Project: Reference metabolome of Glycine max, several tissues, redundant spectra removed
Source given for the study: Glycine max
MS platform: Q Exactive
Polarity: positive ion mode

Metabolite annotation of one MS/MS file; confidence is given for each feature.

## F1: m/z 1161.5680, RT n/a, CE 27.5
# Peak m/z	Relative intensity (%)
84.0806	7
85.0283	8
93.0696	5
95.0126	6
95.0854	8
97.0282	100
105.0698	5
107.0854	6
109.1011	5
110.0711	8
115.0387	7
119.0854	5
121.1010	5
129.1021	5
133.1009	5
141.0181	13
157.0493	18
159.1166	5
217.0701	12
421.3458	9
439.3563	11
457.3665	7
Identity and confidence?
Ion formula C56H89O25+; adduct and structure open. Estimated probability 0.99.
Assigned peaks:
  85.0283 C4H5O2+
  93.0696 C7H9+
  95.0126 C5H3O2+
  95.0854 C7H11+
  97.0282 C5H5O2+
  105.0698 C8H9+
  107.0854 C8H11+
  109.1011 C8H13+
  115.0387 C5H7O3+
  119.0854 C9H11+
  121.1010 C9H13+
  133.1009 C10H13+
  141.0181 C6H5O4+
  157.0493 C7H9O4+
  159.1166 C12H15+
  217.0701 C9H13O6+
  421.3458 C30H45O+
  439.3563 C30H47O2+
  457.3665 C30H49O3+

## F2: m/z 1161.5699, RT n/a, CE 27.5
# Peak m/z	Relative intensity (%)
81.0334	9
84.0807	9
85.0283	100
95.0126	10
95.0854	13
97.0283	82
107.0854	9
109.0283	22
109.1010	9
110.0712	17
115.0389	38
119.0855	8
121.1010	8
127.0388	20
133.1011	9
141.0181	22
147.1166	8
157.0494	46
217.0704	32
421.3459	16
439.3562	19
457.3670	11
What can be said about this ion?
Ion formula C56H89O25+; adduct and structure open. Likely class: Organooxygen compounds. Estimated probability 0.99.
Assigned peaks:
  81.0334 C5H5O+
  85.0283 C4H5O2+
  95.0126 C5H3O2+
  95.0854 C7H11+
  97.0283 C5H5O2+
  107.0854 C8H11+
  109.0283 C6H5O2+
  109.1010 C8H13+
  115.0389 C5H7O3+
  119.0855 C9H11+
  121.1010 C9H13+
  127.0388 C6H7O3+
  133.1011 C10H13+
  141.0181 C6H5O4+
  147.1166 C11H15+
  157.0494 C7H9O4+
  217.0704 C9H13O6+
  421.3459 C30H45O+
  439.3562 C30H47O2+
  457.3670 C30H49O3+

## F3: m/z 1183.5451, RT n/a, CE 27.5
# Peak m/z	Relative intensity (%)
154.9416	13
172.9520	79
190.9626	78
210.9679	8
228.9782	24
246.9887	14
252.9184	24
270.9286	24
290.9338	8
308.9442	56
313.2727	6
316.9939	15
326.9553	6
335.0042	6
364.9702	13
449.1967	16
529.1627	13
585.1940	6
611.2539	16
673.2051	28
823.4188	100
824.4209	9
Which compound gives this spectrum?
Unknown.

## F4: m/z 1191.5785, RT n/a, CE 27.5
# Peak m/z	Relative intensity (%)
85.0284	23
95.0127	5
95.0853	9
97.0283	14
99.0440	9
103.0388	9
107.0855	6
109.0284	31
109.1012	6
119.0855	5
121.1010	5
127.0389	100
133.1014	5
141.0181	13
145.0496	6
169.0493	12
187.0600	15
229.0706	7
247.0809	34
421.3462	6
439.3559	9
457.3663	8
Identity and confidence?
Ion formula C57H91O26+; adduct and structure open. Likely class: Organooxygen compounds. Estimated probability 0.98.
Assigned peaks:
  85.0284 C4H5O2+
  95.0127 C5H3O2+
  95.0853 C7H11+
  97.0283 C5H5O2+
  99.0440 C5H7O2+
  103.0388 C4H7O3+
  107.0855 C8H11+
  109.0284 C6H5O2+
  109.1012 C8H13+
  119.0855 C9H11+
  121.1010 C9H13+
  127.0389 C6H7O3+
  133.1014 C10H13+
  141.0181 C6H5O4+
  145.0496 C6H9O4+
  169.0493 C8H9O4+
  187.0600 C8H11O5+
  229.0706 C10H13O6+
  247.0809 C10H15O7+
  421.3462 C30H45O+
  439.3559 C30H47O2+
  457.3663 C30H49O3+

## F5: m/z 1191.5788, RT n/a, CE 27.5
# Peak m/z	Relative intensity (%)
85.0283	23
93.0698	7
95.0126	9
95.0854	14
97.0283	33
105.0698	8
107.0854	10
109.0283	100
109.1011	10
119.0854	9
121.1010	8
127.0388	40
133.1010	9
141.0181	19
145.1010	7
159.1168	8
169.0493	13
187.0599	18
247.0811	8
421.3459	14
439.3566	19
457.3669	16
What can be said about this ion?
Ion formula C57H91O26+; adduct and structure open. Likely class: Organooxygen compounds. Estimated probability 0.98.
Assigned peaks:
  85.0283 C4H5O2+
  93.0698 C7H9+
  95.0126 C5H3O2+
  95.0854 C7H11+
  97.0283 C5H5O2+
  105.0698 C8H9+
  107.0854 C8H11+
  109.0283 C6H5O2+
  109.1011 C8H13+
  119.0854 C9H11+
  121.1010 C9H13+
  127.0388 C6H7O3+
  133.1010 C10H13+
  141.0181 C6H5O4+
  145.1010 C11H13+
  159.1168 C12H15+
  169.0493 C8H9O4+
  187.0599 C8H11O5+
  247.0811 C10H15O7+
  421.3459 C30H45O+
  439.3566 C30H47O2+
  457.3669 C30H49O3+
